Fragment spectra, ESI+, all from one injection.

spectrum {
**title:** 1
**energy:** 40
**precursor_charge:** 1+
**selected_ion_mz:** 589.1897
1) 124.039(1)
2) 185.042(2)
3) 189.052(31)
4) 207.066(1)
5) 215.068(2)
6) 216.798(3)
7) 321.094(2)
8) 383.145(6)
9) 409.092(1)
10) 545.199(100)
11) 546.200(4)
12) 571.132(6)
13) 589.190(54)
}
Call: Likely formula C27H34O13 ([M+Na]+, ion C27H34NaO13+). (p = 0.94). tR 5.4 min.
Annotated peaks: 189.052 = C9H10NaO3+ | 545.199 = C26H34NaO11+ (loss of CO2) | 589.190 = precursor

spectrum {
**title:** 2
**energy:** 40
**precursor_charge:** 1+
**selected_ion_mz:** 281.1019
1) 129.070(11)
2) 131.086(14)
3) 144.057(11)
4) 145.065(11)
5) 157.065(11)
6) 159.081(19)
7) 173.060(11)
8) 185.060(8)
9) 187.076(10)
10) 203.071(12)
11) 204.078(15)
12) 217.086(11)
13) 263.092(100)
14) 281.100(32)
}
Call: Likely formula C14H16O6 ([M+H]+, ion C14H17O6+). (p = 0.96). tR 5.4 min.
Annotated peaks: 129.070 = C10H9+ (loss of C4H8O6) | 131.086 = C10H11+ (loss of C4H6O6) | 144.057 = C10H8O+• | 145.065 = C10H9O+ (loss of C4H8O5) | 157.065 = C11H9O+ (loss of C3H8O5) | 159.081 = C11H11O+ (loss of C3H6O5) | 173.060 = C11H9O2+ (loss of C3H8O4) | 185.060 = C12H9O2+ (loss of C2H8O4) | 187.076 = C12H11O2+ (loss of C2H6O4) | 203.071 = C12H11O3+ (loss of C2H6O3) | 204.078 = C12H12O3+• | 217.086 = C13H13O3+ (loss of CH2O2 + H2O) | 263.092 = C14H15O5+ (loss of H2O) | 281.100 = precursor

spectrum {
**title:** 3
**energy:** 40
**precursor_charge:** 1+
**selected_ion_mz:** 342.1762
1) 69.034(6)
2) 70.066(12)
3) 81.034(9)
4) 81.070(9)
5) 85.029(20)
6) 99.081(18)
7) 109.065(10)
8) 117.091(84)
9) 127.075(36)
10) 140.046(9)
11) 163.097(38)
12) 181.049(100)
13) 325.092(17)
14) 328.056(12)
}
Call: Likely formula C13H24O9 ([M+NH4]+, ion C13H28NO9+). Another ion of the same compound would help confirm this. (p = 0.90). tR 5.4 min.
Annotated peaks: 69.034 = C4H5O+ | 81.034 = C5H5O+ | 81.070 = C6H9+ | 85.029 = C4H5O2+ | 99.081 = C6H11O+ | 109.065 = C7H9O+ | 117.091 = C6H13O2+ | 127.075 = C7H11O2+ | 163.097 = C7H15O4+ (loss of C6H13NO5) | 181.049 = C9H9O4+ (loss of C4H19NO5)

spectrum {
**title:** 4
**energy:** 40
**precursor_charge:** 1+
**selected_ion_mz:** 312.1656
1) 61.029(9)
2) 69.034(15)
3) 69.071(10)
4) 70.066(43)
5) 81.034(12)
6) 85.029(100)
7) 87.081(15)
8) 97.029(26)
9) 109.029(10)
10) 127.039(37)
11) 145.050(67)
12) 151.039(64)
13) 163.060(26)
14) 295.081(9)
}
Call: Composition C12H26NO8+; not identified further. (p = 0.97). tR 5.4 min.
Annotated peaks: 61.029 = C2H5O2+ | 69.034 = C4H5O+ | 69.071 = C5H9+ | 81.034 = C5H5O+ | 85.029 = C4H5O2+ | 87.081 = C5H11O+ | 97.029 = C5H5O2+ | 109.029 = C6H5O2+ | 127.039 = C6H7O3+ (loss of C6H19NO5) | 145.050 = C6H9O4+ (loss of C6H17NO4) | 151.039 = C8H7O3+ (loss of C4H19NO5) | 163.060 = C6H11O5+ (loss of C6H15NO3)

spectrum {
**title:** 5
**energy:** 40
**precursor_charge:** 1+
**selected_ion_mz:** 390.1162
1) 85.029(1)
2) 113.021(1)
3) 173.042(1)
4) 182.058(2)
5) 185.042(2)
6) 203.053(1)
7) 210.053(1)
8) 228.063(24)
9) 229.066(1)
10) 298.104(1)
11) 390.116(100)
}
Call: Likely formula C17H21NO8 ([M+Na]+, ion C17H21NNaO8+). Likely class: Indoles and derivatives. (p = 0.99). tR 5.5 min.
Possible structures for C17H21NO8 [M+Na]+ (probability): 0.17 O=C(O)C(Cc1c[nH]c2ccccc12)OC1OC(CO)C(O)C(O)C1O (in silico) | 0.83 something else
Annotated peaks: 182.058 = C10H9NNaO+ | 185.042 = C6H10NaO5+ | 203.053 = C6H12NaO6+ (loss of C11H9NO2) | 210.053 = C11H9NNaO2+ (loss of C6H12O6) | 228.063 = C11H11NNaO3+ (loss of C6H10O5) | 390.116 = precursor

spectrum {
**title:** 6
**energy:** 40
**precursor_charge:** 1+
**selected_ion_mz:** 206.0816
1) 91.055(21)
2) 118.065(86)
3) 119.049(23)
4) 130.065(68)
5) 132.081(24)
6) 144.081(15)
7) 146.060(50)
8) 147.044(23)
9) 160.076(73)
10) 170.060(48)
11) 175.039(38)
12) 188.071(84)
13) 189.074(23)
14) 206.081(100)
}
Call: [M+H]+, C11H11NO3, O=C(O)C(O)Cc1c[nH]c2ccccc12, Indolelactic acid [level 2] Isomers are not excluded. Belongs to Indoles and derivatives. tR 5.5 min.
Annotated peaks: 118.065 = C8H8N+ (piece *c1c[nH]c2ccccc12) | 130.065 = C9H8N+ indolylmethyl (quinolinium) | 132.081 = C9H10N+ (piece *Cc1c[nH]c2ccccc12) | 144.081 = C10H10N+ (loss of CH2O3) | 146.060 = C9H8NO+ (loss of C2H4O2) | 160.076 = C10H10NO+ (loss of CH2O2) | 170.060 = C11H8NO+ (loss of 2 H2O) | 188.071 = C11H10NO2+ (loss of H2O) | 206.081 = precursor

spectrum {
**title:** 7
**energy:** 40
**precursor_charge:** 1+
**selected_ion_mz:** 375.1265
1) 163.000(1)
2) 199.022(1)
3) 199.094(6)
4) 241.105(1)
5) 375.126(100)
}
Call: Likely formula C14H24O10 ([M+Na]+, ion C14H24NaO10+). (p = 0.99). tR 5.5 min.
Annotated peaks: 199.022 = C6H8NaO6+ (loss of C8H16O4) | 199.094 = C8H16NaO4+ (loss of C6H8O6) | 241.105 = C10H18NaO5+ (loss of C4H6O5) | 375.126 = precursor

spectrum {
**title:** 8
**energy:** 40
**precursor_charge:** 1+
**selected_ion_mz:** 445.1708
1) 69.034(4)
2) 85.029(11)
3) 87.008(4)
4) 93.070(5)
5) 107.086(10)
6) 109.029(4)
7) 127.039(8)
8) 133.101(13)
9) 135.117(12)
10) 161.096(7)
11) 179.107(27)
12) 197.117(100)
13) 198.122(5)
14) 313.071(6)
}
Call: Likely formula C20H28O11 ([M+H]+, ion C20H29O11+). (p = 0.97). tR 5.5 min.
Possible structures for C20H28O11 [M+H]+ (probability): 0.11 CC1(C)CC(OC2OC(COC(=O)CC(=O)O)C(O)C(O)C2O)CC2(C)OC(=O)C=C12 (in silico) | 0.89 something else
Annotated peaks: 85.029 = C4H5O2+ | 93.070 = C7H9+ | 107.086 = C8H11+ | 127.039 = C6H7O3+ | 133.101 = C10H13+ | 135.117 = C10H15+ | 161.096 = C11H13O+ | 179.107 = C11H15O2+ | 197.117 = C11H17O3+ | 313.071 = C17H13O6+ (loss of C3H16O5)

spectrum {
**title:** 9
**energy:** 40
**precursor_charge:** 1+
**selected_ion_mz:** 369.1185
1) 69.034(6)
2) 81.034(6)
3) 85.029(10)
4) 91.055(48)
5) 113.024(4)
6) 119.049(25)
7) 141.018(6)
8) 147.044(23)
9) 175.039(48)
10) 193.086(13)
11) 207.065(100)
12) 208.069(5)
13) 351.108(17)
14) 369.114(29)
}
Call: Composition C17H21O9+; not identified further. Likely class: Cinnamic acids and derivatives. (p = 1.00). tR 5.5 min.
Annotated peaks: 69.034 = C4H5O+ | 81.034 = C5H5O+ | 85.029 = C4H5O2+ | 91.055 = C7H7+ | 113.024 = C5H5O3+ | 119.049 = C8H7O+ | 141.018 = C6H5O4+ | 147.044 = C9H7O2+ | 175.039 = C10H7O3+ (loss of C7H14O6) | 193.086 = C11H13O3+ (loss of C6H8O6) | 207.065 = C11H11O4+ (loss of C6H10O5) | 351.108 = C17H19O8+ (loss of H2O)

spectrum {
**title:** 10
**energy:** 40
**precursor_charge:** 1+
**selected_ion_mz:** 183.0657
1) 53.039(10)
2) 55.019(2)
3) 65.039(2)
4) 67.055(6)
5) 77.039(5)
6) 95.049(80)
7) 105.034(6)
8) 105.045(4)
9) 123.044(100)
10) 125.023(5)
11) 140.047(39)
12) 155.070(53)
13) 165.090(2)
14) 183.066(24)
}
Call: Syringaldehyde, C9H10O4, [M+H]+, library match (level 2). SMILES COc1cc(C=O)cc(OC)c1O. tR 5.5 min.
Annotated peaks: 53.039 = C4H5+ (loss of C5H6O4) | 55.019 = C3H3O+ (loss of C6H8O3) | 65.039 = C5H5+ (loss of C4H6O4) | 67.055 = C5H7+ (loss of C4H4O4) | 77.039 = C6H5+ phenyl | 95.049 = C6H7O+ (loss of C3H4O3) | 123.044 = C7H7O2+ (loss of C2H4O2) | 125.023 = C6H5O3+ (loss of C3H6O) | 140.047 = C7H8O3+• | 155.070 = C8H11O3+ (loss of CO) | 183.066 = precursor

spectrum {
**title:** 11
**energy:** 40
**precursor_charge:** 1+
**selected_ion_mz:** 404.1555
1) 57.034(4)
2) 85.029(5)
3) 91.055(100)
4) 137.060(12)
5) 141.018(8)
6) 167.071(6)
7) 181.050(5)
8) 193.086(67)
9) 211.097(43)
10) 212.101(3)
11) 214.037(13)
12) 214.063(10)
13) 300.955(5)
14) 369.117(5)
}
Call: Likely formula C17H22O10 ([M+NH4]+, ion C17H26NO10+). (p = 0.96). tR 5.5 min.
Possible structures for C17H22O10 [M+NH4]+ (probability): 0.07 O=C(Cc1ccccc1)OCC(CO)OC1OC(C(=O)O)C(O)C(O)C1O (in silico) | 0.04 O=C(Cc1ccccc1)OCC(O)COC1OC(C(=O)O)C(O)C(O)C1O (in silico) | 0.89 something else
Annotated peaks: 57.034 = C3H5O+ | 85.029 = C4H5O2+ | 91.055 = C7H7+ | 137.060 = C8H9O2+ | 141.018 = C6H5O4+ | 167.071 = C9H11O3+ | 181.050 = C9H9O4+ | 193.086 = C11H13O3+ | 211.097 = C11H15O4+ (loss of C6H11NO6)

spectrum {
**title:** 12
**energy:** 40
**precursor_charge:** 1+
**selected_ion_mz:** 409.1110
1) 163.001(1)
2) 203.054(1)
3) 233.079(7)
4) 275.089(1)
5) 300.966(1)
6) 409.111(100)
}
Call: Likely formula C17H22O10 ([M+Na]+, ion C17H22NaO10+). (p = 0.96). tR 5.5 min.
Annotated peaks: 163.001 = C6H4NaO4+ | 203.054 = C6H12NaO6+ | 233.079 = C11H14NaO4+ (loss of C6H8O6) | 275.089 = C13H16NaO5+ (loss of C4H6O5) | 409.111 = precursor

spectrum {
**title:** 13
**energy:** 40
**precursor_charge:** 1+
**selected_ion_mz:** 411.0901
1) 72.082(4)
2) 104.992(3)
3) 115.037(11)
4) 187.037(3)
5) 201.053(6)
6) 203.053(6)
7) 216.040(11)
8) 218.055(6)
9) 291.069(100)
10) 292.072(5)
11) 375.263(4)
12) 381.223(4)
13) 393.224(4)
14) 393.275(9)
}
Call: Composition C16H20NaO11+; not identified further. Another ion of the same compound would help confirm this. (p = 0.92). tR 5.5 min.
Annotated peaks: 115.037 = C3H8NaO3+ | 201.053 = C10H10NaO3+ | 203.053 = C6H12NaO6+ | 216.040 = C10H9NaO4+• | 291.069 = C9H16NaO9+ (loss of C7H4O2)

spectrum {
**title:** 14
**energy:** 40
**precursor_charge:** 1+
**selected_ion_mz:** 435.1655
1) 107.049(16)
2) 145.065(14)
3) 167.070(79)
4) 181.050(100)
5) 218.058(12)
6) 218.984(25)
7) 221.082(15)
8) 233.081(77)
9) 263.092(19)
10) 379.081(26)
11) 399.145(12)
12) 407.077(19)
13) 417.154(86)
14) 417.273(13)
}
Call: Likely formula C22H26O9 ([M+H]+, ion C22H27O9+). Likely class: Furanoid lignans. (p = 0.94). tR 5.6 min.
Possible structures for C22H26O9 [M+H]+ (probability): 0.45 Ciwujiatone, COc1cc(C(=O)C2COC(c3cc(OC)c(O)c(OC)c3)C2CO)cc(OC)c1O | 0.55 something else
Annotated peaks: 107.049 = C7H7O+ | 145.065 = C10H9O+ | 167.070 = C9H11O3+ | 181.050 = C9H9O4+ | 218.058 = C12H10O4+• | 221.082 = C12H13O4+ | 233.081 = C13H13O4+ | 263.092 = C14H15O5+ (loss of C8H12O4) | 399.145 = C22H23O7+ (loss of 2 H2O) | 417.154 = C22H25O8+ (loss of H2O)

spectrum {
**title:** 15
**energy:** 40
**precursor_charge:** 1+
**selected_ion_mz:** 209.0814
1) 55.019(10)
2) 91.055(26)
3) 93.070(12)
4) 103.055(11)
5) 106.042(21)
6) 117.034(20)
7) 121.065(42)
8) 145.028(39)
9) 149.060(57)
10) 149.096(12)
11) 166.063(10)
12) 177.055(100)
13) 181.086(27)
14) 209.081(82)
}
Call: [M+H]+ of C11H12O4. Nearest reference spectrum Sinapaldehyde, COc1cc(C=CC=O)cc(OC)c1O; the fit is partial, so an isomer is as likely. tR 5.6 min.
Annotated peaks: 91.055 = C7H7+ (loss of C4H6O4) | 93.070 = C7H9+ (loss of C4H4O4) | 103.055 = C8H7+ (loss of C3H6O4) | 106.042 = C7H6O+• | 117.034 = C8H5O+ (loss of C3H8O3) | 121.065 = C8H9O+ (loss of C3H4O3) | 145.028 = C9H5O2+ (loss of C2H8O2) | 149.060 = C9H9O2+ (loss of C2H4O2) | 166.063 = C9H10O3+• | 177.055 = C10H9O3+ (loss of CH4O) | 181.086 = C10H13O3+ (loss of CO) | 209.081 = precursor

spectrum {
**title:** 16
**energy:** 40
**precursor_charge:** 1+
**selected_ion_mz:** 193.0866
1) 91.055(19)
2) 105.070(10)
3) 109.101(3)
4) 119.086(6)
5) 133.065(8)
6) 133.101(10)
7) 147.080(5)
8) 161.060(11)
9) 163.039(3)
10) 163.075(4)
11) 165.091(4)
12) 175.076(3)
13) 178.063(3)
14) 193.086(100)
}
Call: Composition C11H13O3+; not identified further. (p = 1.00). tR 5.6 min.
Annotated peaks: 91.055 = C7H7+ (loss of C4H6O3) | 105.070 = C8H9+ (loss of C3H4O3) | 109.101 = C8H13+ (loss of C3O3) | 119.086 = C9H11+ (loss of C2H2O3) | 133.065 = C9H9O+ (loss of C2H4O2) | 147.080 = C10H11O+ (loss of CH2O2) | 161.060 = C10H9O2+ (loss of CH4O) | 163.039 = C9H7O3+ (loss of C2H6) | 163.075 = C10H11O2+ (loss of CH2O) | 165.091 = C10H13O2+ (loss of CO) | 175.076 = C11H11O2+ (loss of H2O) | 178.063 = C10H10O3+• | 193.086 = precursor

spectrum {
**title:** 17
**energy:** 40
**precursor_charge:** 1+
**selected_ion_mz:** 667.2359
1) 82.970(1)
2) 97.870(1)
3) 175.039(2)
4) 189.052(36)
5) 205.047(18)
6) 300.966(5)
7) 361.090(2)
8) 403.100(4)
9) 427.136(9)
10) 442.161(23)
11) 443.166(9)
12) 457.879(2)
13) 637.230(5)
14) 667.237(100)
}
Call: Likely formula C33H40O13 ([M+Na]+, ion C33H40NaO13+). Likely class: Furanoid lignans. (p = 0.96). tR 5.6 min.
Possible structures for C33H40O13 [M+Na]+ (probability): 0.06 COc1cc(C2OCC3C(c4cc(OC)c(OC(CO)C(O)c5ccc(OC)c(O)c5OC)c(OC)c4)OCC23)cc(OC)c1O | 0.05 COc1cc(C(O)C(CO)Oc2c(OC)cc(C3OCC4C(c5cc(OC)c(O)c(OC)c5)OCC34)cc2OC)cc(OC)c1O | 0.03 COc1cc(CC2COC(c3cc(OC)c(OC(CO)C(=O)c4cc(OC)c(O)c(OC)c4)c(OC)c3)C2CO)cc(OC)c1O (in silico) | 0.86 something else
Annotated peaks: 175.039 = C10H7O3+ | 189.052 = C9H10NaO3+ | 205.047 = C9H10NaO4+ | 361.090 = C16H18NaO8+ | 403.100 = C18H20NaO9+ | 427.136 = C21H24NaO8+ | 442.161 = C22H27NaO8+• | 667.237 = precursor

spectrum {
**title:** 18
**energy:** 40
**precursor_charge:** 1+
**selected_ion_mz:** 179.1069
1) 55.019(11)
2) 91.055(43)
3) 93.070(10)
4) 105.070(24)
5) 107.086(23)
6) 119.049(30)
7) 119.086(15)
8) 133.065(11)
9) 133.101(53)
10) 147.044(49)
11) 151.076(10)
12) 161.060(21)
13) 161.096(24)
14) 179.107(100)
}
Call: Composition C11H15O2+; not identified further. (p = 1.00). tR 5.6 min.
Annotated peaks: 55.019 = C3H3O+ (loss of C8H12O) | 91.055 = C7H7+ (loss of C4H8O2) | 93.070 = C7H9+ (loss of C4H6O2) | 105.070 = C8H9+ (loss of C3H6O2) | 107.086 = C8H11+ (loss of C3H4O2) | 119.049 = C8H7O+ (loss of C3H8O) | 119.086 = C9H11+ (loss of C2H4O2) | 133.065 = C9H9O+ (loss of C2H6O) | 133.101 = C10H13+ (loss of CH2O2) | 151.076 = C9H11O2+ (loss of C2H4) | 161.096 = C11H13O+ (loss of H2O) | 179.107 = precursor

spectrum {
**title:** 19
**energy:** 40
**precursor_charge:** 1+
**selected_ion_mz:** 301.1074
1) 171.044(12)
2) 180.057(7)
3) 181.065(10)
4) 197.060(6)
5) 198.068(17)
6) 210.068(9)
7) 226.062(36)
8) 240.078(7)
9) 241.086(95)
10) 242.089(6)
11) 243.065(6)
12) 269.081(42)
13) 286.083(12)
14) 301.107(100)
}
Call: Tentative: 3,4,6-trimethoxyphenanthrene-2,7-diol (C17H16O5, [M+H]+), COc1cc2c(ccc3cc(O)c(OC)c(OC)c32)cc1O, or a close isomer. Class: Phenanthrenes and derivatives. tR 5.6 min.
Annotated peaks: 181.065 = C13H9O+ (loss of C4H8O4) | 197.060 = C13H9O2+ (loss of C4H8O3) | 198.068 = C13H10O2+• | 226.062 = C14H10O3+• | 241.086 = C15H13O3+ (loss of C2H4O2) | 243.065 = C14H11O4+ (loss of C3H6O) | 269.081 = C16H13O4+ (loss of CH4O) | 286.083 = C16H14O5+• | 301.107 = precursor

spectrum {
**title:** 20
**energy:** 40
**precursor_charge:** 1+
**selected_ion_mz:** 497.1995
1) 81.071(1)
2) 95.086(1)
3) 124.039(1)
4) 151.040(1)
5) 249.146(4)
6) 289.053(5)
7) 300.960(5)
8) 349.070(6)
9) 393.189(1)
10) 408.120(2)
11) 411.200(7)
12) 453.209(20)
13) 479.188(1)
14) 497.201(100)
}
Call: Likely formula C22H34O11 ([M+Na]+, ion C22H34NaO11+). (p = 0.95). tR 5.6 min.
Annotated peaks: 81.071 = C6H9+ | 95.086 = C7H11+ | 151.040 = C8H7O3+ | 249.146 = C13H22NaO3+ | 289.053 = C9H14NaO9+ | 393.189 = C19H30NaO7+ (loss of C3H4O4) | 411.200 = C19H32NaO8+ (loss of C3H2O3) | 453.209 = C21H34NaO9+ (loss of CO2) | 479.188 = C22H32NaO10+ (loss of H2O) | 497.201 = precursor

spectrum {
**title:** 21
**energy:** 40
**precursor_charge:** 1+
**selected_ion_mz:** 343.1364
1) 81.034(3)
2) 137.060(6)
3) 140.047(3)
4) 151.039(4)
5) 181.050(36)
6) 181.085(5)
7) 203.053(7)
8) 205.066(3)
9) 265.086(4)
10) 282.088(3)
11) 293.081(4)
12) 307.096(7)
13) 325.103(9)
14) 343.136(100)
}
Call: Likely formula C14H24O8 ([M+Na]+, ion C14H24NaO8+). (p = 0.93). tR 5.6 min.
Annotated peaks: 81.034 = C5H5O+ | 137.060 = C8H9O2+ | 151.039 = C8H7O3+ (loss of C6H17NaO5) | 181.050 = C9H9O4+ (loss of C5H15NaO4) | 181.085 = C8H14NaO3+ (loss of C6H10O5) | 203.053 = C6H12NaO6+ (loss of C8H12O2) | 343.136 = precursor

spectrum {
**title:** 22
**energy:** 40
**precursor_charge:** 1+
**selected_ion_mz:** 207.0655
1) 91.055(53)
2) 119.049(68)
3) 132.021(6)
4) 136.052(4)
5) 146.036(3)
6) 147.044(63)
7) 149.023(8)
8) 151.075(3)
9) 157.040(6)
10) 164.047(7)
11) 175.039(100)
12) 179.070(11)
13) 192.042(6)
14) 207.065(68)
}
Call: Composition C11H11O4+; not identified further. Likely class: Cinnamic acids and derivatives. (p = 1.00). tR 5.7 min.
Annotated peaks: 91.055 = C7H7+ (loss of C4H4O4) | 119.049 = C8H7O+ (loss of C3H4O3) | 147.044 = C9H7O2+ (loss of C2H4O2) | 149.023 = C8H5O3+ (loss of C3H6O) | 175.039 = C10H7O3+ (loss of CH4O) | 179.070 = C10H11O3+ (loss of CO) | 207.065 = precursor

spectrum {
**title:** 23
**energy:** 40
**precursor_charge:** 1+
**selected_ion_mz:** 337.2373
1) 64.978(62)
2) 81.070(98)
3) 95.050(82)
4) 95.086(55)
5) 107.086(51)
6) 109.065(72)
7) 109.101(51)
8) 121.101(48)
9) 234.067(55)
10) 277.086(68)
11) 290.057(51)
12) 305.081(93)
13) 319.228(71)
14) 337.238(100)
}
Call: Composition C20H33O4+; not identified further. (p = 0.99). tR 5.7 min.
Annotated peaks: 81.070 = C6H9+ | 95.050 = C6H7O+ | 95.086 = C7H11+ | 107.086 = C8H11+ | 109.065 = C7H9O+ | 109.101 = C8H13+ | 121.101 = C9H13+ | 319.228 = C20H31O3+ (loss of H2O) | 337.238 = precursor

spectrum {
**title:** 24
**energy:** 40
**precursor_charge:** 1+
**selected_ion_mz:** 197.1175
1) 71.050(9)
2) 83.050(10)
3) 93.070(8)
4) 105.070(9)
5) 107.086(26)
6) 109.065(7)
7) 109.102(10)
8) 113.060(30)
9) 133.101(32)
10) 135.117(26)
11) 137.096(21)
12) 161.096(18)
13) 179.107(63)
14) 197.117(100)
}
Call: Tentative: Loliolide (C11H16O3, [M+H]+), CC1(C)CC(O)CC2(C)OC(=O)C=C12, or a close isomer. tR 5.7 min.
Annotated peaks: 83.050 = C5H7O+ (loss of C6H10O2) | 93.070 = C7H9+ (loss of C4H8O3) | 105.070 = C8H9+ (loss of C3H8O3) | 107.086 = C8H11+ (loss of C3H6O3) | 109.065 = C7H9O+ (loss of C4H8O2) | 109.102 = C8H13+ (loss of C3H4O3) | 113.060 = C6H9O2+ (loss of C5H8O) | 133.101 = C10H13+ (loss of CH2O2 + H2O) | 135.117 = C10H15+ (loss of CH2O3) | 137.096 = C9H13O+ (loss of C2H4O2) | 161.096 = C11H13O+ (loss of 2 H2O) | 179.107 = C11H15O2+ (loss of H2O) | 197.117 = precursor

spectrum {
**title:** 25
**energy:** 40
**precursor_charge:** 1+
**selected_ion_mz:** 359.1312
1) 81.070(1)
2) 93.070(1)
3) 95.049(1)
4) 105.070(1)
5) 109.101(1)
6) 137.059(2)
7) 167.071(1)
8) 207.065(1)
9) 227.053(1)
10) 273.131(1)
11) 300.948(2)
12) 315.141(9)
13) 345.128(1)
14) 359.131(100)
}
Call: Likely formula C14H24O9 ([M+Na]+, ion C14H24NaO9+). (p = 0.96). tR 5.7 min.
Annotated peaks: 81.070 = C6H9+ | 93.070 = C7H9+ | 95.049 = C6H7O+ | 105.070 = C8H9+ | 109.101 = C8H13+ | 137.059 = C8H9O2+ | 167.071 = C9H11O3+ (loss of C5H13NaO6) | 207.065 = C11H11O4+ (loss of C3H13NaO5) | 227.053 = C8H12NaO6+ (loss of C6H12O3) | 273.131 = C11H22NaO6+ (loss of C3H2O3) | 315.141 = C13H24NaO7+ (loss of CO2) | 359.131 = precursor

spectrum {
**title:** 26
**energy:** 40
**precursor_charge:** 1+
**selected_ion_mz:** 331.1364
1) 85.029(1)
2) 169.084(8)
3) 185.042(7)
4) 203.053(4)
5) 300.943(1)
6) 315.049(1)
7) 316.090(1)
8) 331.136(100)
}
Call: Likely formula C13H24O8 ([M+Na]+, ion C13H24NaO8+). Likely class: Fatty Acyls. (p = 0.99). tR 5.7 min.
Annotated peaks: 85.029 = C4H5O2+ | 169.084 = C7H14NaO3+ (loss of C6H10O5) | 185.042 = C6H10NaO5+ (loss of C7H14O3) | 203.053 = C6H12NaO6+ (loss of C7H12O2) | 331.136 = precursor

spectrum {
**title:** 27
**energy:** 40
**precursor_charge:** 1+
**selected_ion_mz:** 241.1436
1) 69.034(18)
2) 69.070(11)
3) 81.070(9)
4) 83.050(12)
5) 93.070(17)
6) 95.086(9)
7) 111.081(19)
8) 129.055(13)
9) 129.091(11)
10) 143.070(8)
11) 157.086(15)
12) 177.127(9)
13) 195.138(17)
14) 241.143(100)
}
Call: Likely formula C13H20O4 ([M+H]+, ion C13H21O4+). (p = 0.89). tR 5.7 min.
Annotated peaks: 69.034 = C4H5O+ (loss of C9H16O3) | 69.070 = C5H9+ (loss of C8H12O4) | 81.070 = C6H9+ (loss of C7H12O4) | 83.050 = C5H7O+ (loss of C8H14O3) | 93.070 = C7H9+ (loss of C6H12O4) | 95.086 = C7H11+ (loss of C6H10O4) | 111.081 = C7H11O+ (loss of C6H10O3) | 129.055 = C6H9O3+ (loss of C7H12O) | 129.091 = C7H13O2+ (loss of C6H8O2) | 143.070 = C7H11O3+ (loss of C6H10O) | 157.086 = C8H13O3+ (loss of C5H8O) | 177.127 = C12H17O+ (loss of CH2O2 + H2O) | 195.138 = C12H19O2+ (loss of CH2O2) | 241.143 = precursor

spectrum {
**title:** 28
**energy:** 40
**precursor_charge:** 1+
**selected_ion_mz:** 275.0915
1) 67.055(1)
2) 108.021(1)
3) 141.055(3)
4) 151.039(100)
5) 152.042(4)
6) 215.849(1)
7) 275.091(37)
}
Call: Composition C15H15O5+; not identified further. (p = 1.00). tR 5.7 min.
Annotated peaks: 151.039 = C8H7O3+ (loss of C7H8O2) | 275.091 = precursor

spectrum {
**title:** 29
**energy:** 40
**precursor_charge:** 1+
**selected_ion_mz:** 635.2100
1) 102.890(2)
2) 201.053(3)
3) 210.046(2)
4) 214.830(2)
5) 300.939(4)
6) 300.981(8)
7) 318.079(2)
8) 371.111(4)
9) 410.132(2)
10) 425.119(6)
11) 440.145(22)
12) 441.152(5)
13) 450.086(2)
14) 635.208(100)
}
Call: Likely formula C32H36O12 ([M+Na]+, ion C32H36NaO12+). Likely class: Furanoid lignans. (p = 0.92). tR 5.7 min.
Annotated peaks: 201.053 = C10H10NaO3+ | 300.981 = C8H6NaO11+ | 371.111 = C18H20NaO7+ | 440.145 = C22H25NaO8+• | 441.152 = C22H26NaO8+ (loss of C10H10O4) | 635.208 = precursor

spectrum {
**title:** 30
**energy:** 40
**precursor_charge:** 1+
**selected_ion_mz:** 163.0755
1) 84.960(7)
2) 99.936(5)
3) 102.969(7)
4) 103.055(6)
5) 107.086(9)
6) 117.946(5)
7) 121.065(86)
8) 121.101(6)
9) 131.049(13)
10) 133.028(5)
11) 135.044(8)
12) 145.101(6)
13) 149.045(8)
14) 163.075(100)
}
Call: Composition C10H11O2+; not identified further. (p = 1.00). tR 5.8 min.
Annotated peaks: 103.055 = C8H7+ (loss of C2H4O2) | 107.086 = C8H11+ (loss of C2O2) | 121.065 = C8H9O+ (loss of C2H2O) | 131.049 = C9H7O+ (loss of CH4O) | 133.028 = C8H5O2+ (loss of C2H6) | 135.044 = C8H7O2+ (loss of C2H4) | 163.075 = precursor

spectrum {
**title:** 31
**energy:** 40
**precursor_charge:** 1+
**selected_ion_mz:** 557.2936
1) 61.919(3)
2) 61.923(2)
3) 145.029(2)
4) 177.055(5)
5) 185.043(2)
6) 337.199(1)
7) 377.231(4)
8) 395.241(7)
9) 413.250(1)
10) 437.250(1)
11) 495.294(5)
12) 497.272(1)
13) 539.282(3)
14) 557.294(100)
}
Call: Likely formula C26H46O11 ([M+Na]+, ion C26H46NaO11+). (p = 0.93). tR 5.8 min.
Annotated peaks: 145.029 = C9H5O2+ | 177.055 = C10H9O3+ | 185.043 = C6H10NaO5+ | 337.199 = C17H30NaO5+ | 377.231 = C20H34NaO5+ (loss of C6H12O6) | 395.241 = C20H36NaO6+ (loss of C6H10O5) | 495.294 = C25H44NaO8+ (loss of CH2O3) | 497.272 = C24H42NaO9+ (loss of C2H4O2) | 539.282 = C26H44NaO10+ (loss of H2O) | 557.294 = precursor

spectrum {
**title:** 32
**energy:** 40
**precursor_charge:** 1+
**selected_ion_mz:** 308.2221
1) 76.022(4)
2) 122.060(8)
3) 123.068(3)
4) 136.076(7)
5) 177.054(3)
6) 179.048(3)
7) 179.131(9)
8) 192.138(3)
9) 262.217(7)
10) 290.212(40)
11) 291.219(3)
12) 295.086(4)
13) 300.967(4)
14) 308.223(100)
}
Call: Likely formula C18H29NO3 ([M+H]+, ion C18H30NO3+). (p = 0.93). tR 5.8 min.
Annotated peaks: 122.060 = C7H8NO+ (loss of C11H22O2) | 136.076 = C8H10NO+ (loss of C10H20O2) | 179.131 = C11H17NO+• | 192.138 = C12H18NO+ (loss of C6H12O2) | 262.217 = C17H28NO+ (loss of CH2O2) | 290.212 = C18H28NO2+ (loss of H2O) | 308.223 = precursor

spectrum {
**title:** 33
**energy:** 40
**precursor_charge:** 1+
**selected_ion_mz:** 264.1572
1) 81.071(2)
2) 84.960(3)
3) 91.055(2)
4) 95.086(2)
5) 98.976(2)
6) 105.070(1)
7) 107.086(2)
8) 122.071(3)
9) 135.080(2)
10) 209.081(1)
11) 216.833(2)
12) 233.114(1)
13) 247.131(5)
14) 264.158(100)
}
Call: Composition C13H23NNaO3+; not identified further. Another ion of the same compound would help confirm this. (p = 0.93). tR 5.8 min.
Annotated peaks: 81.071 = C6H9+ (loss of C7H14NNaO3) | 91.055 = C7H7+ (loss of C6H16NNaO3) | 95.086 = C7H11+ (loss of C6H12NNaO3) | 105.070 = C8H9+ (loss of C5H14NNaO3) | 107.086 = C8H11+ (loss of C5H12NNaO3) | 135.080 = C9H11O+ (loss of C4H12NNaO2) | 233.114 = C12H18NaO3+ (loss of CH5N) | 247.131 = C13H20NaO3+ (loss of NH3) | 264.158 = precursor

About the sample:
Species: Triticum aestivum
Instrument: Thermo Q Exactive HF-X Orbitrap
Sample: strain: Zhengmai 7698; material: grain; method: positive polarity, C18; extract: 80% methanol; chromatography: Reversed phase; Thermo Hypersil GOLD C18 (100 x 2.1mm, 1.9um); cultivar: ZM7698
Project: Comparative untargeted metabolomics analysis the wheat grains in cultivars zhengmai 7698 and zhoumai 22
